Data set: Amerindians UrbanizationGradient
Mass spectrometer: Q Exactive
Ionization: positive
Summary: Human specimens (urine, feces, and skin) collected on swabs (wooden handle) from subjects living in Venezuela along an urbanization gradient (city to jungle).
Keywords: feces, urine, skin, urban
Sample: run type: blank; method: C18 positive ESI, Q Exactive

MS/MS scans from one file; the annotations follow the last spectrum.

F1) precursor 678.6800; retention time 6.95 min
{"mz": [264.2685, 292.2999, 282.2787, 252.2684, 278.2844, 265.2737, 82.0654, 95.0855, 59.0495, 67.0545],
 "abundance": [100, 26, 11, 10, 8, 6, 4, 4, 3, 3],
 "assignment": ["C18H34N+", "C20H38N+", "C18H36NO+", "C17H34N+", "C19H36N+", "", "C5H8N+", "", "", ""]}
F2) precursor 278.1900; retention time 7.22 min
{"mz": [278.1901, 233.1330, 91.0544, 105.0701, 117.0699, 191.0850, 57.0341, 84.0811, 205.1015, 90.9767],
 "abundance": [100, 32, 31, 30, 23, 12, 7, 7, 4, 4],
 "assignment": ["C20H24N+ (precursor)", "C18H17+ (C2H7N lost)", "C7H7+ (C13H17N lost)", "C8H9+ (C12H15N lost)", "C9H9+ (C11H15N lost)", "C15H11+ (C5H13N lost)", "", "C5H10N+ (C15H14 lost)", "C16H13+ (C4H11N lost)", ""]}
F3) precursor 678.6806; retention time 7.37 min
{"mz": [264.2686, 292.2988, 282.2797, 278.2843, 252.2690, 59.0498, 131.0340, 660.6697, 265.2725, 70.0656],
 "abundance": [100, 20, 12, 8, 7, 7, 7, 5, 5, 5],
 "assignment": ["C18H34N+", "C20H38N+", "C18H36NO+", "C19H36N+", "C17H34N+", "C3H7O+", "", "C44H86NO2+ (H2O lost)", "", "C4H8N+"]}
F4) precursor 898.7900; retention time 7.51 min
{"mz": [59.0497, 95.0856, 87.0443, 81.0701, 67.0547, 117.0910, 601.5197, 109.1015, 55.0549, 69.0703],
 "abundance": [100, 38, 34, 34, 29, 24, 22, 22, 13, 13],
 "assignment": ["C3H7O+", "C7H11+", "C4H7O2+", "C6H9+", "C5H7+", "C6H13O2+", "C39H69O4+", "C8H13+", "C4H7+", "C5H9+"]}
F5) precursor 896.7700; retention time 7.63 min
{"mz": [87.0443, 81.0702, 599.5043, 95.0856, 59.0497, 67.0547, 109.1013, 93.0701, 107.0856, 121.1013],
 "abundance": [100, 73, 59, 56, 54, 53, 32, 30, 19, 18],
 "assignment": ["C4H7O2+", "C6H9+", "C39H67O4+", "C7H11+", "C3H7O+", "C5H7+", "C8H13+", "C7H9+", "C8H11+", "C9H13+"]}
F6) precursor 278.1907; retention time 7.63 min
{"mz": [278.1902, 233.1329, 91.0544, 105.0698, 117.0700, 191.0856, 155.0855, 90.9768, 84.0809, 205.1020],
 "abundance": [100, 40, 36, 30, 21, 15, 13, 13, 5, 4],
 "assignment": ["C20H24N+ (precursor)", "C18H17+ (C2H7N lost)", "C7H7+ (C13H17N lost)", "C8H9+ (C12H15N lost)", "C9H9+ (C11H15N lost)", "C15H11+ (C5H13N lost)", "C12H11+ (C8H13N lost)", "", "C5H10N+ (C15H14 lost)", "C16H13+ (C4H11N lost)"]}

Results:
F1 (678.6800): Lipid: Cer 18:1;O2/26:0 (C44H87NO3, [M+H]+).
F2 (278.1900): The ion is C20H24N+. Class: Dibenzocycloheptenes.
F3 (678.6806): Likely formula C44H87NO3 ([M+H]+, ion C44H88NO3+). Class: Sphingolipids.
F4 (898.7900): [M+NH4]+ of TG 54:5, C57H100O6 (rule-based lipid annotation).
F5 (896.7700): Lipid: TG 54:6 (C57H98O6, [M+NH4]+).
F6 (278.1907): The ion is C20H24N+. Class: Dibenzocycloheptenes.
